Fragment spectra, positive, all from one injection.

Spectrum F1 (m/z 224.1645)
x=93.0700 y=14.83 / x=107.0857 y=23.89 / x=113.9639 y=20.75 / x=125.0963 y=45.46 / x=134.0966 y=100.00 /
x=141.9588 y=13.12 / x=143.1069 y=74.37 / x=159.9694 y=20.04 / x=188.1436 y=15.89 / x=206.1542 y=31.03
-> Ion formula C13H22NO2+; adduct and structure open. Estimated probability 1.00. Retention time: 3.7 min.
Peaks:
- m/z 93.0700 C7H9+
- m/z 107.0857 C8H11+
- m/z 125.0963 C8H13O+ (C5H9NO lost)
- m/z 134.0966 C9H12N+ (C4H10O2 lost)
- m/z 143.1069 C8H15O2+ (C5H7N lost)
- m/z 188.1436 C13H18N+ (2 H2O lost)
- m/z 206.1542 C13H20NO+ (H2O lost)

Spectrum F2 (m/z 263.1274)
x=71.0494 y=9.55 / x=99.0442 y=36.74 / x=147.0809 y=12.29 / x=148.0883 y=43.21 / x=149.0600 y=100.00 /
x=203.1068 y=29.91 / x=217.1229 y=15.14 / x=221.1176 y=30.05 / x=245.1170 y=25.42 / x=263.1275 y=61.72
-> Ion formula C15H19O4+; adduct and structure open. Estimated probability 1.00. Retention time: 3.7 min.
Peaks:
- m/z 71.0494 C4H7O+
- m/z 99.0442 C5H7O2+
- m/z 147.0809 C10H11O+
- m/z 148.0883 C10H12O+•
- m/z 149.0600 C9H9O2+
- m/z 203.1068 C13H15O2+ (C2H4O2 lost)
- m/z 217.1229 C14H17O2+ (CH2O2 lost)
- m/z 221.1176 C13H17O3+ (C2H2O lost)
- m/z 245.1170 C15H17O3+ (H2O lost)
- m/z 263.1275 C15H19O4+ precursor

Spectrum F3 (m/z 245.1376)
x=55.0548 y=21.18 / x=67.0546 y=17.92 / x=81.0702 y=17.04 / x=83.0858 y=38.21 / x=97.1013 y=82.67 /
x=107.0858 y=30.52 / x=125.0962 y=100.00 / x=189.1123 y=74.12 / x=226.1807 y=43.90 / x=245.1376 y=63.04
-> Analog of Diethyl 2-methyl-3-oxosuccinate (CCOC(=O)C(=O)C(C)C(=O)OCC); mass difference +42.0470, +C3H6. Ion C12H21O5+, neutral C12H20O5. The formula is firmer than the structure. Retention time: 3.7 min.
Peaks:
- m/z 55.0548 C4H7+
- m/z 67.0546 C5H7+
- m/z 81.0702 C6H9+
- m/z 83.0858 C6H11+
- m/z 97.1013 C7H13+
- m/z 107.0858 C8H11+
- m/z 125.0962 C8H13O+
- m/z 189.1123 C9H17O4+ (C3H4O lost)
- m/z 245.1376 C12H21O5+ precursor

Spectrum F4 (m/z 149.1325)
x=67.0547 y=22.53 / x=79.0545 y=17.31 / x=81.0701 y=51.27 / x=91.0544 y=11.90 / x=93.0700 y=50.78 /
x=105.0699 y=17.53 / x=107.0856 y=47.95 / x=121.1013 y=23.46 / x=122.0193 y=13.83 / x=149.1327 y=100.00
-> Ion formula C11H17+; adduct and structure open. Estimated probability 1.00. Retention time: 3.8 min.
Peaks:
- m/z 67.0547 C5H7+ (C6H10 lost)
- m/z 79.0545 C6H7+ (C5H10 lost)
- m/z 81.0701 C6H9+ (C5H8 lost)
- m/z 91.0544 C7H7+ (C4H10 lost)
- m/z 93.0700 C7H9+ (C4H8 lost)
- m/z 105.0699 C8H9+ (C3H8 lost)
- m/z 107.0856 C8H11+ (C3H6 lost)
- m/z 149.1327 C11H17+ precursor

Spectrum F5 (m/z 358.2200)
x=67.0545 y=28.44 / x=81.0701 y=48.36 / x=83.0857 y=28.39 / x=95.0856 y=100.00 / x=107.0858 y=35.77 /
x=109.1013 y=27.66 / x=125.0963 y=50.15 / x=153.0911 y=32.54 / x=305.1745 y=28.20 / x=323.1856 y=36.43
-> Ion formula C18H32NO6+; adduct and structure open. Estimated probability 0.97. Retention time: 3.8 min.
Peaks:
- m/z 67.0545 C5H7+
- m/z 81.0701 C6H9+
- m/z 83.0857 C6H11+
- m/z 95.0856 C7H11+
- m/z 107.0858 C8H11+
- m/z 109.1013 C8H13+
- m/z 125.0963 C8H13O+
- m/z 153.0911 C9H13O2+
- m/z 305.1745 C18H25O4+ (2 H2O + NH3 lost)
- m/z 323.1856 C18H27O5+ (H2O + NH3 lost)

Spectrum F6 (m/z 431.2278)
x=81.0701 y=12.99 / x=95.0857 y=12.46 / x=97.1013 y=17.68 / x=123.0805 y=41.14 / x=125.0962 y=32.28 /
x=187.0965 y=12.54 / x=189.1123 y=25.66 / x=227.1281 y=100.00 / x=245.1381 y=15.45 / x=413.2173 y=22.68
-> Ion formula C21H35O9+; adduct and structure open. Estimated probability 0.96. Retention time: 3.8 min.
Peaks:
- m/z 81.0701 C6H9+
- m/z 95.0857 C7H11+
- m/z 97.1013 C7H13+
- m/z 123.0805 C8H11O+
- m/z 125.0962 C8H13O+
- m/z 187.0965 C9H15O4+
- m/z 189.1123 C9H17O4+
- m/z 227.1281 C12H19O4+
- m/z 245.1381 C12H21O5+
- m/z 413.2173 C21H33O8+ (H2O lost)

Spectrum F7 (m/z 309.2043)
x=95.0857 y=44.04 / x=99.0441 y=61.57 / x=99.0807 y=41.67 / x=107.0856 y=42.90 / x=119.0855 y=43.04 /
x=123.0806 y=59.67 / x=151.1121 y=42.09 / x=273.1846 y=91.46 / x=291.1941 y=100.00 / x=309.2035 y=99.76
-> No confident match or formula. Retention time: 3.8 min.

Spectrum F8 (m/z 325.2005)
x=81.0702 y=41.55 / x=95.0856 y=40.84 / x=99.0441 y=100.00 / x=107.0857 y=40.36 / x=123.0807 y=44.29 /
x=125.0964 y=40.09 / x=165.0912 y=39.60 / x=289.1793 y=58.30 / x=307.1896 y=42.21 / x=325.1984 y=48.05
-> Ion formula C18H29O5+; adduct and structure open. Estimated probability 0.96. Retention time: 3.9 min.
Peaks:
- m/z 81.0702 C6H9+
- m/z 95.0856 C7H11+
- m/z 99.0441 C5H7O2+
- m/z 107.0857 C8H11+
- m/z 123.0807 C8H11O+
- m/z 125.0964 C8H13O+
- m/z 165.0912 C10H13O2+
- m/z 289.1793 C18H25O3+ (2 H2O lost)
- m/z 307.1896 C18H27O4+ (H2O lost)
- m/z 325.1984 C18H29O5+ precursor

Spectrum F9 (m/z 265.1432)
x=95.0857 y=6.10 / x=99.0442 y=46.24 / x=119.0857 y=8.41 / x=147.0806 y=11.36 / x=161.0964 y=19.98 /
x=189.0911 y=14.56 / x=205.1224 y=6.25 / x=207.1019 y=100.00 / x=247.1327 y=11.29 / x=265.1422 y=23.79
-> Ion formula C15H21O4+; adduct and structure open. Estimated probability 1.00. Retention time: 3.9 min.
Peaks:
- m/z 95.0857 C7H11+
- m/z 99.0442 C5H7O2+
- m/z 119.0857 C9H11+
- m/z 147.0806 C10H11O+
- m/z 161.0964 C11H13O+
- m/z 189.0911 C12H13O2+ (C3H8O2 lost)
- m/z 205.1224 C13H17O2+ (C2H4O2 lost)
- m/z 207.1019 C12H15O3+ (C3H6O lost)
- m/z 247.1327 C15H19O3+ (H2O lost)
- m/z 265.1422 C15H21O4+ precursor

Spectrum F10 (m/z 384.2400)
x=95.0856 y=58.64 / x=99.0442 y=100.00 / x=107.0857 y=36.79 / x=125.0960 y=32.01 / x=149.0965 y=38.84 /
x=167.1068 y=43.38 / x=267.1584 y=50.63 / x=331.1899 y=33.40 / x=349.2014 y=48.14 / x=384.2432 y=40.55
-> Likely formula C20H30O6 ([M+NH4]+, ion C20H34NO6+). Estimated probability 0.93. Retention time: 3.9 min.
Peaks:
- m/z 95.0856 C7H11+
- m/z 99.0442 C5H7O2+
- m/z 107.0857 C8H11+
- m/z 125.0960 C8H13O+
- m/z 149.0965 C10H13O+
- m/z 167.1068 C10H15O2+
- m/z 267.1584 C15H23O4+
- m/z 331.1899 C20H27O4+ (2 H2O + NH3 lost)
- m/z 349.2014 C20H29O5+ (H2O + NH3 lost)

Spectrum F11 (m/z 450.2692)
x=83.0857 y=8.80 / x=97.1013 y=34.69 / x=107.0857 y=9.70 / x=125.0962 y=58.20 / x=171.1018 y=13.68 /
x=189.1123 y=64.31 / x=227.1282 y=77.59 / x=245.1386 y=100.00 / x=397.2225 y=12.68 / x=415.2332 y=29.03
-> Best ion formula, uncertain: C21H40NO9+. Retention time: 3.9 min.
Peaks:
- m/z 83.0857 C6H11+
- m/z 97.1013 C7H13+
- m/z 107.0857 C8H11+
- m/z 125.0962 C8H13O+
- m/z 171.1018 C9H15O3+
- m/z 189.1123 C9H17O4+
- m/z 227.1282 C12H19O4+
- m/z 245.1386 C12H21O5+
- m/z 397.2225 C21H33O7+ (2 H2O + NH3 lost)
- m/z 415.2332 C21H35O8+ (H2O + NH3 lost)

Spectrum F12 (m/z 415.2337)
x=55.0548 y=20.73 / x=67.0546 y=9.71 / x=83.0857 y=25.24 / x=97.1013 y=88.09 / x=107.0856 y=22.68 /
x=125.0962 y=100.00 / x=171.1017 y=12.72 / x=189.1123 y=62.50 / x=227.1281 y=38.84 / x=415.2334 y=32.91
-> Ion formula C21H35O8+; adduct and structure open. Estimated probability 0.94. Retention time: 3.9 min.
Peaks:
- m/z 55.0548 C4H7+
- m/z 67.0546 C5H7+
- m/z 83.0857 C6H11+
- m/z 97.1013 C7H13+
- m/z 107.0856 C8H11+
- m/z 125.0962 C8H13O+
- m/z 171.1017 C9H15O3+
- m/z 189.1123 C9H17O4+
- m/z 227.1281 C12H19O4+
- m/z 415.2334 C21H35O8+ precursor

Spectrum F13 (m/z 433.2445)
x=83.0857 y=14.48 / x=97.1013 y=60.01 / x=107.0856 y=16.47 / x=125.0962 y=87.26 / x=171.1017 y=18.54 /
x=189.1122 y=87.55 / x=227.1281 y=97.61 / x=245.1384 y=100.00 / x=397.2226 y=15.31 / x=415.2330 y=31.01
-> Best ion formula, uncertain: C21H37O9+. Retention time: 4.0 min.
Peaks:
- m/z 83.0857 C6H11+
- m/z 97.1013 C7H13+
- m/z 107.0856 C8H11+
- m/z 125.0962 C8H13O+
- m/z 171.1017 C9H15O3+
- m/z 189.1122 C9H17O4+
- m/z 227.1281 C12H19O4+
- m/z 245.1384 C12H21O5+
- m/z 397.2226 C21H33O7+ (2 H2O lost)
- m/z 415.2330 C21H35O8+ (H2O lost)

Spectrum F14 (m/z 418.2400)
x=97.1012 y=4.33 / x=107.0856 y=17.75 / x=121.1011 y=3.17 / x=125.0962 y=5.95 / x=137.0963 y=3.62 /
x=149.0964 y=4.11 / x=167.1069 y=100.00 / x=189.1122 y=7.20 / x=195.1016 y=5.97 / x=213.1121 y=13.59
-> Not annotated. Retention time: 4.0 min.

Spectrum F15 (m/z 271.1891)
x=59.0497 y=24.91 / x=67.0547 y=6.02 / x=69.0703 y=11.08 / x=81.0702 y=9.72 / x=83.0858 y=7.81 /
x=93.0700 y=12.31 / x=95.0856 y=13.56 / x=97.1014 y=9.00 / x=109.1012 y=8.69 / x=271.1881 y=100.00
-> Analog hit: Nephrosteranic acid | CCCCCCCCCCCC1OC(=O)C(C)C1C(=O)O | [M+H]+ | delta -28.0313 | -C2H4. That gives C15H26O4 ([M+H]+). Treat the relationship as a lead only. Retention time: 4.0 min.
Peaks:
- m/z 67.0547 C5H7+
- m/z 69.0703 C5H9+
- m/z 81.0702 C6H9+
- m/z 83.0858 C6H11+
- m/z 93.0700 C7H9+
- m/z 95.0856 C7H11+
- m/z 97.1014 C7H13+
- m/z 109.1012 C8H13+
- m/z 271.1881 C15H27O4+ precursor

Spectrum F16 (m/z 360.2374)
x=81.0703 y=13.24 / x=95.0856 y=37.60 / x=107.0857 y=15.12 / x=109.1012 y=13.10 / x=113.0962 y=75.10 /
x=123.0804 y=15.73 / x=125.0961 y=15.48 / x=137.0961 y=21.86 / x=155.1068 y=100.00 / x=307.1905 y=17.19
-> Likely formula C18H30O6 ([M+NH4]+, ion C18H34NO6+). Estimated probability 0.97. Retention time: 4.0 min.
Peaks:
- m/z 81.0703 C6H9+
- m/z 95.0856 C7H11+
- m/z 107.0857 C8H11+
- m/z 109.1012 C8H13+
- m/z 113.0962 C7H13O+
- m/z 123.0804 C8H11O+
- m/z 125.0961 C8H13O+
- m/z 137.0961 C9H13O+
- m/z 155.1068 C9H15O2+
- m/z 307.1905 C18H27O4+ (2 H2O + NH3 lost)

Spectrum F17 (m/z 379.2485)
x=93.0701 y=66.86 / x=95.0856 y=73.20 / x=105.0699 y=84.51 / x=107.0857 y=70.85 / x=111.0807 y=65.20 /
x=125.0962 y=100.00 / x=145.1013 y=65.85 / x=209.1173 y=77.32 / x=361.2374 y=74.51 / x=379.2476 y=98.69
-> Ion formula C22H35O5+; adduct and structure open. Estimated probability 0.99. Retention time: 4.0 min.
Peaks:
- m/z 93.0701 C7H9+
- m/z 95.0856 C7H11+
- m/z 105.0699 C8H9+
- m/z 107.0857 C8H11+
- m/z 111.0807 C7H11O+
- m/z 125.0962 C8H13O+
- m/z 145.1013 C11H13+
- m/z 209.1173 C12H17O3+
- m/z 361.2374 C22H33O4+ (H2O lost)
- m/z 379.2476 C22H35O5+ precursor

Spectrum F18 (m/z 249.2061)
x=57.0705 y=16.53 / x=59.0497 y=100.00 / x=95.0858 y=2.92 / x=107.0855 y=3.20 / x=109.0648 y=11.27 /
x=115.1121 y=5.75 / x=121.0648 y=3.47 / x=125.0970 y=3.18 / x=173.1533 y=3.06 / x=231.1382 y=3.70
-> Likely formula C13H28O4 ([M+H]+, ion C13H29O4+). Likely class: Organooxygen compounds. Estimated probability 0.98. Retention time: 4.0 min.
Peaks:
- m/z 57.0705 C4H9+
- m/z 59.0497 C3H7O+
- m/z 109.0648 C7H9O+
- m/z 115.1121 C7H15O+

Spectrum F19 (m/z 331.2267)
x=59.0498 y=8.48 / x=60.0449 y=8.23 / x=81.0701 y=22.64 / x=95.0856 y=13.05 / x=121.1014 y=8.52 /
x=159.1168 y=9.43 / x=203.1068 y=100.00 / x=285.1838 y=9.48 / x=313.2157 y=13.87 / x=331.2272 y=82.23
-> Ion formula C21H31O3+; adduct and structure open. Estimated probability 1.00. Retention time: 4.0 min.
Peaks:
- m/z 59.0498 C3H7O+
- m/z 81.0701 C6H9+
- m/z 95.0856 C7H11+
- m/z 159.1168 C12H15+
- m/z 203.1068 C13H15O2+
- m/z 285.1838 C19H25O2+ (C2H6O lost)
- m/z 313.2157 C21H29O2+ (H2O lost)
- m/z 331.2272 C21H31O3+ precursor

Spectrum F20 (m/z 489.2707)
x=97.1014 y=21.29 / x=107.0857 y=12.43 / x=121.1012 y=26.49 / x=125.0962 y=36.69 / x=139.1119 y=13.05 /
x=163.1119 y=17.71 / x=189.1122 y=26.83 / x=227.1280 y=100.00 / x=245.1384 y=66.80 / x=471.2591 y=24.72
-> Ion formula C24H41O10+; adduct and structure open. Estimated probability 0.98. Retention time: 4.0 min.
Peaks:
- m/z 97.1014 C7H13+
- m/z 107.0857 C8H11+
- m/z 125.0962 C8H13O+
- m/z 139.1119 C9H15O+
- m/z 163.1119 C11H15O+
- m/z 189.1122 C9H17O4+
- m/z 227.1280 C12H19O4+
- m/z 245.1384 C12H21O5+
- m/z 471.2591 C24H39O9+ (H2O lost)

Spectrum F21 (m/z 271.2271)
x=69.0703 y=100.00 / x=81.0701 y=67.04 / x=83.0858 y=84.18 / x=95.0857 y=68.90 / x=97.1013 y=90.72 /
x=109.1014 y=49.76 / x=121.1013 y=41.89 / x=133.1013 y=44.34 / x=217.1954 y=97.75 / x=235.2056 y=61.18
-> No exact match. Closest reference: 16-hydroxypalmitic acid, O=C(O)CCCCCCCCCCCCCCCO ([M+H]+ 273.2424), shifted by -2.0157 (-H2). That gives C16H30O3 ([M+H]+). Reads as two fewer hydrogens (one more ring or double bond). The link is tentative. Retention time: 4.0 min.
Peaks:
- m/z 69.0703 C5H9+
- m/z 81.0701 C6H9+
- m/z 83.0858 C6H11+
- m/z 95.0857 C7H11+
- m/z 97.1013 C7H13+
- m/z 109.1014 C8H13+
- m/z 133.1013 C10H13+
- m/z 217.1954 C16H25+ (3 H2O lost)
- m/z 235.2056 C16H27O+ (2 H2O lost)

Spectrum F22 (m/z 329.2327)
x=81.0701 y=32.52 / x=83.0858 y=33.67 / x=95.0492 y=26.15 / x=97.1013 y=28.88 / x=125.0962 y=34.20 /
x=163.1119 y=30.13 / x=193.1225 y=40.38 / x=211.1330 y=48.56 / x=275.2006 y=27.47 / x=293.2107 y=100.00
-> Ion formula C18H33O5+; adduct and structure open. Estimated probability 1.00. Retention time: 4.0 min.
Peaks:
- m/z 81.0701 C6H9+
- m/z 83.0858 C6H11+
- m/z 95.0492 C6H7O+
- m/z 97.1013 C7H13+
- m/z 125.0962 C8H13O+
- m/z 163.1119 C11H15O+
- m/z 211.1330 C12H19O3+
- m/z 275.2006 C18H27O2+ (3 H2O lost)
- m/z 293.2107 C18H29O3+ (2 H2O lost)

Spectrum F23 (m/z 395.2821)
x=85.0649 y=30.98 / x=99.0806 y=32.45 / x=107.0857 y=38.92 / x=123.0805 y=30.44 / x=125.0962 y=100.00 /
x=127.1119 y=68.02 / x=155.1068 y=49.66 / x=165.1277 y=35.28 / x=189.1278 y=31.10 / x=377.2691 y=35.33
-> Ion formula C23H39O5+; adduct and structure open. Estimated probability 0.98. Retention time: 4.0 min.
Peaks:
- m/z 85.0649 C5H9O+
- m/z 99.0806 C6H11O+
- m/z 107.0857 C8H11+
- m/z 123.0805 C8H11O+
- m/z 125.0962 C8H13O+
- m/z 127.1119 C8H15O+
- m/z 155.1068 C9H15O2+
- m/z 165.1277 C11H17O+
- m/z 189.1278 C13H17O+
- m/z 377.2691 C23H37O4+ (H2O lost)

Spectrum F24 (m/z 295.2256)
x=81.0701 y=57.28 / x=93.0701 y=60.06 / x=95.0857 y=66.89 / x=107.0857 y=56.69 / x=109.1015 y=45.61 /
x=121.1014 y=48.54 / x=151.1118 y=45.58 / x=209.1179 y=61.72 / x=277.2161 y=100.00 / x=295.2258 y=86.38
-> Ion formula C18H31O3+; adduct and structure open. Estimated probability 1.00. Retention time: 4.1 min.
Peaks:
- m/z 81.0701 C6H9+
- m/z 93.0701 C7H9+
- m/z 95.0857 C7H11+
- m/z 107.0857 C8H11+
- m/z 109.1015 C8H13+
- m/z 151.1118 C10H15O+
- m/z 209.1179 C12H17O3+ (C6H14 lost)
- m/z 277.2161 C18H29O2+ (H2O lost)
- m/z 295.2258 C18H31O3+ precursor

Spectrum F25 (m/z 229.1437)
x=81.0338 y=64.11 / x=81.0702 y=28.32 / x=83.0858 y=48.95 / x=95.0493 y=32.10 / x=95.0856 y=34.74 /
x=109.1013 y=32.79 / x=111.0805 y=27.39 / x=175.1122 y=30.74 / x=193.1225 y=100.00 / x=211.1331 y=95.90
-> Ion formula C12H21O4+; adduct and structure open. Estimated probability 1.00. Retention time: 4.1 min.
Peaks:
- m/z 81.0338 C5H5O+
- m/z 81.0702 C6H9+
- m/z 83.0858 C6H11+
- m/z 95.0493 C6H7O+
- m/z 95.0856 C7H11+
- m/z 109.1013 C8H13+
- m/z 111.0805 C7H11O+
- m/z 175.1122 C12H15O+ (3 H2O lost)
- m/z 193.1225 C12H17O2+ (2 H2O lost)
- m/z 211.1331 C12H19O3+ (H2O lost)

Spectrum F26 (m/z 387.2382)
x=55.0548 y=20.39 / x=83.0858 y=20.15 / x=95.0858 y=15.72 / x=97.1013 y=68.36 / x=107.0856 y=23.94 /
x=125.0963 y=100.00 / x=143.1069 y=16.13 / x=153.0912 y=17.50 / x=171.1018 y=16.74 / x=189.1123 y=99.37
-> Best ion formula, uncertain: C20H35O7+. Estimated probability 0.76. Retention time: 4.1 min.
Peaks:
- m/z 55.0548 C4H7+
- m/z 83.0858 C6H11+
- m/z 95.0858 C7H11+
- m/z 97.1013 C7H13+
- m/z 107.0856 C8H11+
- m/z 125.0963 C8H13O+
- m/z 143.1069 C8H15O2+
- m/z 153.0912 C9H13O2+
- m/z 171.1018 C9H15O3+
- m/z 189.1123 C9H17O4+

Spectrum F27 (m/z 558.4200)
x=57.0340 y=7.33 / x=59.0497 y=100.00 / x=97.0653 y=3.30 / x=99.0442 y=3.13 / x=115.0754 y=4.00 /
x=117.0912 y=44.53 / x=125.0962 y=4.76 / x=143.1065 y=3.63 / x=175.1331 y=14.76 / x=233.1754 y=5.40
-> Best structure, with high confidence: PPG (9), CC(O)COC(C)COC(C)COC(C)COC(C)COC(C)COC(C)COC(C)COC(C)CO (C27H56O10, [M+NH4]+). Likely class: Organooxygen compounds. Estimated probability 0.91. Retention time: 4.1 min.
Possible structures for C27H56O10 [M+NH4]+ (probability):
- PPG (9), CC(O)COC(C)COC(C)COC(C)COC(C)COC(C)COC(C)COC(C)COC(C)CO 0.91
- none of these 0.09
Peaks:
- m/z 57.0340 C3H5O+
- m/z 59.0497 C3H7O+
- m/z 115.0754 C6H11O2+
- m/z 117.0912 C6H13O2+
- m/z 125.0962 C8H13O+
- m/z 175.1331 C9H19O3+
- m/z 233.1754 C12H25O4+

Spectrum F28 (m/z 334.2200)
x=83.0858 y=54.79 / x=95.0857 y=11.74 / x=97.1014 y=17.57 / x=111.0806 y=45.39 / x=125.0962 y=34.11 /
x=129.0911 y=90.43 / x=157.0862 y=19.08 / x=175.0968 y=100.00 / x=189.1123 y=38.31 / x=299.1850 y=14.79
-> Likely formula C16H28O6 ([M+NH4]+, ion C16H32NO6+). Estimated probability 0.99. Retention time: 4.1 min.
Peaks:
- m/z 83.0858 C6H11+
- m/z 95.0857 C7H11+
- m/z 97.1014 C7H13+
- m/z 111.0806 C7H11O+
- m/z 125.0962 C8H13O+
- m/z 129.0911 C7H13O2+
- m/z 157.0862 C8H13O3+
- m/z 175.0968 C8H15O4+
- m/z 189.1123 C9H17O4+
- m/z 299.1850 C16H27O5+ (H2O + NH3 lost)

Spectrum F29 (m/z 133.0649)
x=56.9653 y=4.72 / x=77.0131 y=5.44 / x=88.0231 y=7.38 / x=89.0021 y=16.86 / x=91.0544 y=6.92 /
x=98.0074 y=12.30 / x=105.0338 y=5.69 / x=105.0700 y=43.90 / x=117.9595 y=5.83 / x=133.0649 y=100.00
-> Ion formula C9H9O+; adduct and structure open. Estimated probability 0.99. Retention time: 4.1 min.
Peaks:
- m/z 91.0544 C7H7+ (C2H2O lost)
- m/z 105.0338 C7H5O+ (C2H4 lost)
- m/z 105.0700 C8H9+ (CO lost)
- m/z 133.0649 C9H9O+ precursor

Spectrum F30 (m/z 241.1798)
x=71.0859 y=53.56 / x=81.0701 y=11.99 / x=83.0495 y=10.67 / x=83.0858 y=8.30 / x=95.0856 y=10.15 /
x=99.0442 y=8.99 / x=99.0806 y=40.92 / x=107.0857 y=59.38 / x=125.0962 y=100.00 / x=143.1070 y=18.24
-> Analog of FA 18:3;O; mass difference -54.0470, -C4H6. Ion C14H25O3+, neutral C14H24O3. The link is tentative. Retention time: 4.2 min.
Peaks:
- m/z 71.0859 C5H11+
- m/z 81.0701 C6H9+
- m/z 83.0495 C5H7O+
- m/z 83.0858 C6H11+
- m/z 95.0856 C7H11+
- m/z 99.0806 C6H11O+
- m/z 107.0857 C8H11+
- m/z 125.0962 C8H13O+

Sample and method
Organism: Homo sapiens
MS platform: Q Exactive
Material: vagina
Clinical group: healthy
Method: C18 positive ESI, Q Exactive
Extract: ethanol-water (9:1)
Project: Amerindians UrbanizationGradient
